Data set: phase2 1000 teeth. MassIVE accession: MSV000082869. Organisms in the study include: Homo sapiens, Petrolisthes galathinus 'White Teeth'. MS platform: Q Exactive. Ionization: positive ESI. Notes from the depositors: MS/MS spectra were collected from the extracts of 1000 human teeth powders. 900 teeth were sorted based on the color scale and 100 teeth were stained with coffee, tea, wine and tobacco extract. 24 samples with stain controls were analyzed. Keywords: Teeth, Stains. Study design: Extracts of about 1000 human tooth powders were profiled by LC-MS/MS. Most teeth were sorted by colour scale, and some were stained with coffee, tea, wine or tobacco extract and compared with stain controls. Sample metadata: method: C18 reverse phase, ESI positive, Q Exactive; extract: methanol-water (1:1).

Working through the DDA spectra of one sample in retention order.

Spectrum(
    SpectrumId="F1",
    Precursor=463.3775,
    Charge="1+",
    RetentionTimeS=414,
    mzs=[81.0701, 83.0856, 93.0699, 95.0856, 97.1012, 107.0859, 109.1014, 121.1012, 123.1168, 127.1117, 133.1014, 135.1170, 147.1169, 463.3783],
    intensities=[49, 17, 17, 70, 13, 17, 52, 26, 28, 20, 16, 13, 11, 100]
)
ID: Ion formula probably C29H51O4+.
Assigned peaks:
  m/z 463.3783 C29H51O4+ (precursor)
  m/z 147.1169 C11H15+
  m/z 135.1170 C10H15+
  m/z 133.1014 C10H13+
  m/z 127.1117 C8H15O+
  m/z 123.1168 C9H15+
  m/z 121.1012 C9H13+
  m/z 109.1014 C8H13+
  m/z 107.0859 C8H11+
  m/z 97.1012 C7H13+
  m/z 95.0856 C7H11+
  m/z 93.0699 C7H9+
  m/z 83.0856 C6H11+
  m/z 81.0701 C6H9+

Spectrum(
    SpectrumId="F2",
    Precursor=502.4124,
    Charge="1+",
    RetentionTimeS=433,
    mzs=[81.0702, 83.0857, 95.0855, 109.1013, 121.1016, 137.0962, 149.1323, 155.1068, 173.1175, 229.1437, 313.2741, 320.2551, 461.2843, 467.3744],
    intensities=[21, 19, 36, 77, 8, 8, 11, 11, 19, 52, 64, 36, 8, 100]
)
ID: Ion formula probably C28H56NO6+.
Assigned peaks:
  m/z 467.3744 C28H51O5+ (loss of H2O + NH3)
  m/z 313.2741 C19H37O3+
  m/z 229.1437 C12H21O4+
  m/z 173.1175 C9H17O3+
  m/z 155.1068 C9H15O2+
  m/z 149.1323 C11H17+
  m/z 137.0962 C9H13O+
  m/z 121.1016 C9H13+
  m/z 109.1013 C8H13+
  m/z 95.0855 C7H11+
  m/z 83.0857 C6H11+
  m/z 81.0702 C6H9+

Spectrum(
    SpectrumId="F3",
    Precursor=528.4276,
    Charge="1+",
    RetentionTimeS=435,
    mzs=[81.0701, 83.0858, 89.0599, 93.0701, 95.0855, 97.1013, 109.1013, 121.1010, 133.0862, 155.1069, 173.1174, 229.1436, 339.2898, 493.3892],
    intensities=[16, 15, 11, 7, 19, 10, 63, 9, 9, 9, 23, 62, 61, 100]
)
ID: Ion C30H58NO6+, likely [M+NH4]+ of C30H54O6; structure open.
Assigned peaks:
  m/z 493.3892 C30H53O5+ (loss of H2O + NH3)
  m/z 339.2898 C21H39O3+
  m/z 229.1436 C12H21O4+
  m/z 173.1174 C9H17O3+
  m/z 155.1069 C9H15O2+
  m/z 121.1010 C9H13+
  m/z 109.1013 C8H13+
  m/z 97.1013 C7H13+
  m/z 95.0855 C7H11+
  m/z 93.0701 C7H9+
  m/z 83.0858 C6H11+
  m/z 81.0701 C6H9+

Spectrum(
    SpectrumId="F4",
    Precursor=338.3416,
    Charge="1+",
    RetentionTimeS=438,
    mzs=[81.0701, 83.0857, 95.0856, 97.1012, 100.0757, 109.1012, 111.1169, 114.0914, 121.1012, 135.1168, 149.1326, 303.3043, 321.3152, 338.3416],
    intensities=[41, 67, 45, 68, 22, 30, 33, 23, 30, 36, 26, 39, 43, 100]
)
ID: Composition C22H44NO+; not identified further. Likely class: Fatty Acyls.
Assigned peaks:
  m/z 338.3416 C22H44NO+ (precursor)
  m/z 321.3152 C22H41O+ (loss of NH3)
  m/z 303.3043 C22H39+ (loss of H2O + NH3)
  m/z 149.1326 C11H17+
  m/z 135.1168 C10H15+
  m/z 121.1012 C9H13+
  m/z 114.0914 C6H12NO+
  m/z 111.1169 C8H15+
  m/z 109.1012 C8H13+
  m/z 100.0757 C5H10NO+
  m/z 97.1012 C7H13+
  m/z 95.0856 C7H11+
  m/z 83.0857 C6H11+
  m/z 81.0701 C6H9+

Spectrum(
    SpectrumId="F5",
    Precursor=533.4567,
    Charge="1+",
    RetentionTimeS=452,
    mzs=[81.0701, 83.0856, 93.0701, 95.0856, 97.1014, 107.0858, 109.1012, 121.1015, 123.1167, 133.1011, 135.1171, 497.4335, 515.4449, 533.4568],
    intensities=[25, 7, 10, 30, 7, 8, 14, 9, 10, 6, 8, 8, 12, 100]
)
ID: Ion formula probably C34H61O4+.
Assigned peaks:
  m/z 533.4568 C34H61O4+ (precursor)
  m/z 515.4449 C34H59O3+ (loss of H2O)
  m/z 497.4335 C34H57O2+ (loss of 2 H2O)
  m/z 135.1171 C10H15+
  m/z 133.1011 C10H13+
  m/z 123.1167 C9H15+
  m/z 121.1015 C9H13+
  m/z 109.1012 C8H13+
  m/z 107.0858 C8H11+
  m/z 97.1014 C7H13+
  m/z 95.0856 C7H11+
  m/z 93.0701 C7H9+
  m/z 83.0856 C6H11+
  m/z 81.0701 C6H9+

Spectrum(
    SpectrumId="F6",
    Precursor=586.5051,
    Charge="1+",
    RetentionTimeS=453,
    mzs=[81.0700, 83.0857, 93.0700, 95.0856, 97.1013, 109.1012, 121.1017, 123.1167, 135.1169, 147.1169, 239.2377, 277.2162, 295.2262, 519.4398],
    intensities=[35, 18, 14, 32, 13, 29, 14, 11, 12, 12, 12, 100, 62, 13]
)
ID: Ion C34H68NO6+, likely [M+NH4]+ of C34H64O6; structure open.
Assigned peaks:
  m/z 519.4398 C33H59O4+ (loss of CH9NO2)
  m/z 295.2262 C18H31O3+
  m/z 277.2162 C18H29O2+
  m/z 239.2377 C16H31O+
  m/z 147.1169 C11H15+
  m/z 135.1169 C10H15+
  m/z 123.1167 C9H15+
  m/z 121.1017 C9H13+
  m/z 109.1012 C8H13+
  m/z 97.1013 C7H13+
  m/z 95.0856 C7H11+
  m/z 93.0700 C7H9+
  m/z 83.0857 C6H11+
  m/z 81.0700 C6H9+

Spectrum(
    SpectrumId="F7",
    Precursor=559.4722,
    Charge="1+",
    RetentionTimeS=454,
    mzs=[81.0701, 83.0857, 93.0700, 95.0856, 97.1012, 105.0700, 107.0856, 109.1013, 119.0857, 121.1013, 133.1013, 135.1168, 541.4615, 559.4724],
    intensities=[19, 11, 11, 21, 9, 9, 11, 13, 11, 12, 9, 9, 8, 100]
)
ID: Composition C36H63O4+; not identified further. Likely class: Fatty Acyls.
Assigned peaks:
  m/z 559.4724 C36H63O4+ (precursor)
  m/z 541.4615 C36H61O3+ (loss of H2O)
  m/z 135.1168 C10H15+
  m/z 133.1013 C10H13+
  m/z 121.1013 C9H13+
  m/z 119.0857 C9H11+
  m/z 109.1013 C8H13+
  m/z 107.0856 C8H11+
  m/z 105.0700 C8H9+
  m/z 97.1012 C7H13+
  m/z 95.0856 C7H11+
  m/z 93.0700 C7H9+
  m/z 83.0857 C6H11+
  m/z 81.0701 C6H9+

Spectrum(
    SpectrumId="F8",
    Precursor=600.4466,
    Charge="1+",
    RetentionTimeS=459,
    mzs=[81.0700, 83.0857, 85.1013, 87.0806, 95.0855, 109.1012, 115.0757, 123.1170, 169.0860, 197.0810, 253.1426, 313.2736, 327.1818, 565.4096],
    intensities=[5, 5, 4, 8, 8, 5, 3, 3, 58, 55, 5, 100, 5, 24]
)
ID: Ion C33H62NO8+, likely [M+NH4]+ of C33H58O8; structure open.
Assigned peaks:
  m/z 565.4096 C33H57O7+ (loss of H2O + NH3)
  m/z 313.2736 C19H37O3+
  m/z 253.1426 C14H21O4+
  m/z 197.0810 C10H13O4+
  m/z 169.0860 C9H13O3+
  m/z 109.1012 C8H13+
  m/z 95.0855 C7H11+
  m/z 87.0806 C5H11O+
  m/z 85.1013 C6H13+
  m/z 83.0857 C6H11+
  m/z 81.0700 C6H9+

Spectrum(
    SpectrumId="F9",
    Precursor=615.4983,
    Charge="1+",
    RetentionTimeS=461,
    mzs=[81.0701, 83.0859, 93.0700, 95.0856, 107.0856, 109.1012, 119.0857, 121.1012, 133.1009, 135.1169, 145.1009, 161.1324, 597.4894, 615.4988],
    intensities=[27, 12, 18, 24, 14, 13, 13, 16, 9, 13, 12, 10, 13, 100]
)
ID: Composition C39H67O5+; not identified further. Likely class: Glycerolipids.
Assigned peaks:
  m/z 615.4988 C39H67O5+ (precursor)
  m/z 597.4894 C39H65O4+ (loss of H2O)
  m/z 161.1324 C12H17+
  m/z 145.1009 C11H13+
  m/z 135.1169 C10H15+
  m/z 133.1009 C10H13+
  m/z 121.1012 C9H13+
  m/z 119.0857 C9H11+
  m/z 109.1012 C8H13+
  m/z 107.0856 C8H11+
  m/z 95.0856 C7H11+
  m/z 93.0700 C7H9+
  m/z 83.0859 C6H11+
  m/z 81.0701 C6H9+

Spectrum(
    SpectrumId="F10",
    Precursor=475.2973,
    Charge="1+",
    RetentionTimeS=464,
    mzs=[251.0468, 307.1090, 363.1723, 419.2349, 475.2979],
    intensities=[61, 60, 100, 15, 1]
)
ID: Ion C28H44O4P+, likely [M+H]+ of C28H43O4P; structure open. Likely class: Organic phosphoric acids and derivatives.
Assigned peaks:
  m/z 475.2979 C28H44O4P+ (precursor)
  m/z 419.2349 C24H36O4P+ (loss of C4H8)
  m/z 363.1723 C20H28O4P+
  m/z 307.1090 C16H20O4P+
  m/z 251.0468 C12H12O4P+
Chance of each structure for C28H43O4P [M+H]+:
  36% bis(2,4-ditert-butylphenyl) hydrogen phosphate, CC(C)(C)c1ccc(OP(=O)(O)Oc2ccc(C(C)(C)C)cc2C(C)(C)C)c(C(C)(C)C)c1
  64% something else

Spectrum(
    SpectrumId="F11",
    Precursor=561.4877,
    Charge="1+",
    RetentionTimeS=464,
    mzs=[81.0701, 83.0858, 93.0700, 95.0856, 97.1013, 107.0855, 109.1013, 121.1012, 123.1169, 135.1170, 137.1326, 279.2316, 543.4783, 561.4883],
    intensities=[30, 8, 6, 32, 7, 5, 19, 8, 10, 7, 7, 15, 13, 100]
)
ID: Composition C36H65O4+; not identified further. Likely class: Fatty Acyls.
Assigned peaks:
  m/z 561.4883 C36H65O4+ (precursor)
  m/z 543.4783 C36H63O3+ (loss of H2O)
  m/z 279.2316 C18H31O2+
  m/z 137.1326 C10H17+
  m/z 135.1170 C10H15+
  m/z 123.1169 C9H15+
  m/z 121.1012 C9H13+
  m/z 109.1013 C8H13+
  m/z 107.0855 C8H11+
  m/z 97.1013 C7H13+
  m/z 95.0856 C7H11+
  m/z 93.0700 C7H9+
  m/z 83.0858 C6H11+
  m/z 81.0701 C6H9+

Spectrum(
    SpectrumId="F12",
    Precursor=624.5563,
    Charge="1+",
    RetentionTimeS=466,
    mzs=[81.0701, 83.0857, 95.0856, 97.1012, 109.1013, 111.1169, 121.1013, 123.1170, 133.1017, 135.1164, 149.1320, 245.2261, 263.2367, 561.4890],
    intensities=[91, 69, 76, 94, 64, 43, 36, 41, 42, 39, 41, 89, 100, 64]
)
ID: Ion C38H74NO5+, likely [M+NH4]+ of C38H70O5; structure open.
Assigned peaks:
  m/z 561.4890 C36H65O4+ (loss of C2H9NO)
  m/z 263.2367 C18H31O+
  m/z 245.2261 C18H29+
  m/z 149.1320 C11H17+
  m/z 135.1164 C10H15+
  m/z 133.1017 C10H13+
  m/z 123.1170 C9H15+
  m/z 121.1013 C9H13+
  m/z 111.1169 C8H15+
  m/z 109.1013 C8H13+
  m/z 97.1012 C7H13+
  m/z 95.0856 C7H11+
  m/z 83.0857 C6H11+
  m/z 81.0701 C6H9+
Chance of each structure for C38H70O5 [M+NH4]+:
  6% CCCCCCC(O)CC=CCCCCCCCC(=O)OC(CC=CCCCCCCCC(=O)OCC)CCCCCC (in silico)
  6% 12-(14-hydroxyicos-11-enoyloxy)octadec-9-enoic acid, CCCCCCC(O)CC=CCCCCCCCCCC(=O)OC(CC=CCCCCCCCC(=O)O)CCCCCC
  88% something else

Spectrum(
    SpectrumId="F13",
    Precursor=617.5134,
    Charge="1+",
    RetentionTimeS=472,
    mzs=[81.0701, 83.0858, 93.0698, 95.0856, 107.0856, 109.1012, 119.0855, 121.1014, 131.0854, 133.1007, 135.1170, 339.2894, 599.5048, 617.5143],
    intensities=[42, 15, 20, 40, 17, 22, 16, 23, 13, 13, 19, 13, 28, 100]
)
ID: Ion formula probably C39H69O5+.
Assigned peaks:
  m/z 617.5143 C39H69O5+ (precursor)
  m/z 599.5048 C39H67O4+ (loss of H2O)
  m/z 339.2894 C21H39O3+
  m/z 135.1170 C10H15+
  m/z 133.1007 C10H13+
  m/z 131.0854 C10H11+
  m/z 121.1014 C9H13+
  m/z 119.0855 C9H11+
  m/z 109.1012 C8H13+
  m/z 107.0856 C8H11+
  m/z 95.0856 C7H11+
  m/z 93.0698 C7H9+
  m/z 83.0858 C6H11+
  m/z 81.0701 C6H9+

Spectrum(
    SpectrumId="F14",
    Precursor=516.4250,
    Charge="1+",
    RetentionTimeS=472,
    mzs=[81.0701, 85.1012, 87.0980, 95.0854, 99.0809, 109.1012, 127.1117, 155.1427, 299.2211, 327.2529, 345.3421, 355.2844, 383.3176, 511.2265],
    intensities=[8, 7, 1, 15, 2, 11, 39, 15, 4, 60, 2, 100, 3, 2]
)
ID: Ion C29H58NO6+, likely [M+NH4]+ of C29H54O6; structure open.
Assigned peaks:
  m/z 355.2844 C21H39O4+
  m/z 327.2529 C19H35O4+
  m/z 299.2211 C17H31O4+
  m/z 155.1427 C10H19O+
  m/z 127.1117 C8H15O+
  m/z 109.1012 C8H13+
  m/z 95.0854 C7H11+
  m/z 85.1012 C6H13+
  m/z 81.0701 C6H9+

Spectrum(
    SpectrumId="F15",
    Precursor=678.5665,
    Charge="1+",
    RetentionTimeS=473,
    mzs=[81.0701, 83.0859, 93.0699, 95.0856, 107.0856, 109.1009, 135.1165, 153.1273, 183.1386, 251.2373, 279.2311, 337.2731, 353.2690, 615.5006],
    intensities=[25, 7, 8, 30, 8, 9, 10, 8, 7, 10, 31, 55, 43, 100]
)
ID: Ion formula probably C41H76NO6+.
Assigned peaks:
  m/z 615.5006 C39H67O5+ (loss of C2H9NO)
  m/z 353.2690 C21H37O4+
  m/z 337.2731 C21H37O3+
  m/z 279.2311 C18H31O2+
  m/z 251.2373 C17H31O+
  m/z 183.1386 C11H19O2+
  m/z 153.1273 C10H17O+
  m/z 135.1165 C10H15+
  m/z 109.1009 C8H13+
  m/z 107.0856 C8H11+
  m/z 95.0856 C7H11+
  m/z 93.0699 C7H9+
  m/z 83.0859 C6H11+
  m/z 81.0701 C6H9+

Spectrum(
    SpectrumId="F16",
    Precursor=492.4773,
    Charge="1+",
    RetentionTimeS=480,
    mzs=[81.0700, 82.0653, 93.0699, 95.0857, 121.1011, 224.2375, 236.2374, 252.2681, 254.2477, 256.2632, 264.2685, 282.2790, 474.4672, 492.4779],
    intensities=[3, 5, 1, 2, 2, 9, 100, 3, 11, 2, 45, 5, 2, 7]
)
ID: ceramide; Cer 32:1;O2; C32H63NO3; [M+H-H2O]+.
Assigned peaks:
  m/z 492.4779 C32H62NO2+ (precursor)
  m/z 282.2790 C18H36NO+
  m/z 264.2685 C18H34N+
  m/z 254.2477 C16H32NO+
  m/z 236.2374 C16H30N+
  m/z 224.2375 C15H30N+
  m/z 82.0653 C5H8N+

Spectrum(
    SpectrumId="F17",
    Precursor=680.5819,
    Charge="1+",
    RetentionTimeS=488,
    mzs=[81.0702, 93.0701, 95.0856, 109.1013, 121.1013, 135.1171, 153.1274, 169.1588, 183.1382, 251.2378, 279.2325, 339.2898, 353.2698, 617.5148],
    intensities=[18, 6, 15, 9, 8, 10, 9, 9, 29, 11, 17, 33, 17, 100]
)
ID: Ion formula probably C41H78NO6+.
Assigned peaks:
  m/z 617.5148 C39H69O5+ (loss of C2H9NO)
  m/z 353.2698 C21H37O4+
  m/z 339.2898 C21H39O3+
  m/z 279.2325 C18H31O2+
  m/z 251.2378 C17H31O+
  m/z 183.1382 C11H19O2+
  m/z 169.1588 C11H21O+
  m/z 153.1274 C10H17O+
  m/z 135.1171 C10H15+
  m/z 121.1013 C9H13+
  m/z 109.1013 C8H13+
  m/z 95.0856 C7H11+
  m/z 93.0701 C7H9+
  m/z 81.0702 C6H9+

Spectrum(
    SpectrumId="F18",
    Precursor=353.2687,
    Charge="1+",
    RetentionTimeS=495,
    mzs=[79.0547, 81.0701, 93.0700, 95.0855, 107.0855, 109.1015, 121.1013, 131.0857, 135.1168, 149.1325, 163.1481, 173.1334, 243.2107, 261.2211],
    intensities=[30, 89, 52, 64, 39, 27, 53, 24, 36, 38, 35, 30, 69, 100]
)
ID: Lipid MG 18:3 (C21H36O4, [M+H]+); chains and positions are not fixed.
Assigned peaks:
  m/z 261.2211 C18H29O+ (loss of C3H8O3)
  m/z 243.2107 C18H27+
  m/z 173.1334 C13H17+
  m/z 163.1481 C12H19+
  m/z 149.1325 C11H17+
  m/z 135.1168 C10H15+
  m/z 131.0857 C10H11+
  m/z 121.1013 C9H13+
  m/z 109.1015 C8H13+
  m/z 107.0855 C8H11+
  m/z 95.0855 C7H11+
  m/z 93.0700 C7H9+
  m/z 81.0701 C6H9+
  m/z 79.0547 C6H7+

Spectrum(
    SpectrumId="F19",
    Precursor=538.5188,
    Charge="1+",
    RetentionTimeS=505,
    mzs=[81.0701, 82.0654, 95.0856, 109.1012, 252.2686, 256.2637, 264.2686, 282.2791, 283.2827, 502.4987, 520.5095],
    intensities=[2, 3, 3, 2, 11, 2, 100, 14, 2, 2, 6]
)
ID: Head-group and chain ions give ceramide: Cer 18:1;O2/16:0, C34H67NO3, [M+H]+. Double-bond positions are not determined.
Assigned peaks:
  m/z 520.5095 C34H66NO2+ (loss of H2O)
  m/z 282.2791 C18H36NO+
  m/z 264.2686 C18H34N+
  m/z 252.2686 C17H34N+

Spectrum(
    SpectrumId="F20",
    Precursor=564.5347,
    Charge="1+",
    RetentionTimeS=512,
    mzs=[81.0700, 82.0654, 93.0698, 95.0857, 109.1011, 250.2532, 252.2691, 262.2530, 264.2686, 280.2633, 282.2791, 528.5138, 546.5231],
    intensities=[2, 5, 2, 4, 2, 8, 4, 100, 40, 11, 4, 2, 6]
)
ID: Level 3: Cer 36:2;O2 | C36H69NO3 | [M+H]+. Only the total of carbons and double bonds is known.
Assigned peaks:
  m/z 546.5231 C36H68NO2+ (loss of H2O)
  m/z 280.2633 C18H34NO+
  m/z 264.2686 C18H34N+
  m/z 262.2530 C18H32N+
  m/z 250.2532 C17H32N+
  m/z 82.0654 C5H8N+

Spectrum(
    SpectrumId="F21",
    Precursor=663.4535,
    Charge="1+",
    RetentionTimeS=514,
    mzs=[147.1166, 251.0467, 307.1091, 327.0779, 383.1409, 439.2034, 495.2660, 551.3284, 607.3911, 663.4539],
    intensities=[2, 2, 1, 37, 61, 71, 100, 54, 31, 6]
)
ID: Unknown.

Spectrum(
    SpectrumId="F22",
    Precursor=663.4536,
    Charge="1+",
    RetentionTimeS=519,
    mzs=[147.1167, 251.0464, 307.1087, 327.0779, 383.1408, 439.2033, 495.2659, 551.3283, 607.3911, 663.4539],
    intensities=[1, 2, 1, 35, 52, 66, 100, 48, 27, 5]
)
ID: Not annotated.

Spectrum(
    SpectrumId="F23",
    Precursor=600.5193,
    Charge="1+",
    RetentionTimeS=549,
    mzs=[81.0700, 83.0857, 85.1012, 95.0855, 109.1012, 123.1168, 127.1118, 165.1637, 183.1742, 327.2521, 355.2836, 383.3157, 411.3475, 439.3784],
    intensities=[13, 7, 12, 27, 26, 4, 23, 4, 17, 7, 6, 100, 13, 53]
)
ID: Level 3: TG 32:0 | C35H66O6 | [M+NH4]+.
Assigned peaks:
  m/z 439.3784 C27H51O4+
  m/z 411.3475 C25H47O4+
  m/z 383.3157 C23H43O4+
  m/z 355.2836 C21H39O4+
  m/z 327.2521 C19H35O4+
  m/z 183.1742 C12H23O+
  m/z 127.1118 C8H15O+
  m/z 123.1168 C9H15+
  m/z 109.1012 C8H13+
  m/z 95.0855 C7H11+
  m/z 85.1012 C6H13+
  m/z 83.0857 C6H11+
  m/z 81.0700 C6H9+

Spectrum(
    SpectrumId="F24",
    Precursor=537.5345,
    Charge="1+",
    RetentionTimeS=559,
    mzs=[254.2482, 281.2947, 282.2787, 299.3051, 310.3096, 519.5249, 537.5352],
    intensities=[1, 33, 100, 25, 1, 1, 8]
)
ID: Composition C34H69N2O2+; not identified further. Likely class: Fatty Acyls.
Assigned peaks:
  m/z 537.5352 C34H69N2O2+ (precursor)
  m/z 299.3051 C18H39N2O+
  m/z 282.2787 C18H36NO+
  m/z 281.2947 C18H37N2+

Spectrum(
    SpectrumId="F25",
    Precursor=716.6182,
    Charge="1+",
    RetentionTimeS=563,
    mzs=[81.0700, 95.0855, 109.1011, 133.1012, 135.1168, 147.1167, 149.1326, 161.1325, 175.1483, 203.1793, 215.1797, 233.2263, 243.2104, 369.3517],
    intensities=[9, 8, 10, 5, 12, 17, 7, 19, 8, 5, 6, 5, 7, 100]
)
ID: C45H82NO5+ fits the precursor and fragments; [M+NH4]+ of C45H78O5. Structure not assigned.
Assigned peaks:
  m/z 369.3517 C27H45+
  m/z 243.2104 C18H27+
  m/z 233.2263 C17H29+
  m/z 215.1797 C16H23+
  m/z 203.1793 C15H23+
  m/z 175.1483 C13H19+
  m/z 161.1325 C12H17+
  m/z 149.1326 C11H17+
  m/z 147.1167 C11H15+
  m/z 135.1168 C10H15+
  m/z 133.1012 C10H13+
  m/z 109.1011 C8H13+
  m/z 95.0855 C7H11+
  m/z 81.0700 C6H9+

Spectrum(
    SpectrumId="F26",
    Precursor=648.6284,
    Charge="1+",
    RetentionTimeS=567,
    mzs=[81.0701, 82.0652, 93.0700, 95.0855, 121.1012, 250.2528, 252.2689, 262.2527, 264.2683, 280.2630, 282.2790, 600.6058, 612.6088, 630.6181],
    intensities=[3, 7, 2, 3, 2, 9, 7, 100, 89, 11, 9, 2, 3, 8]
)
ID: Cer 42:2;O2, C42H81NO3, [M+H]+; ceramide by its class-specific fragments.
Assigned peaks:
  m/z 630.6181 C42H80NO2+ (loss of H2O)
  m/z 282.2790 C18H36NO+
  m/z 280.2630 C18H34NO+
  m/z 264.2683 C18H34N+
  m/z 262.2527 C18H32N+
  m/z 252.2689 C17H34N+
  m/z 250.2528 C17H32N+
  m/z 82.0652 C5H8N+
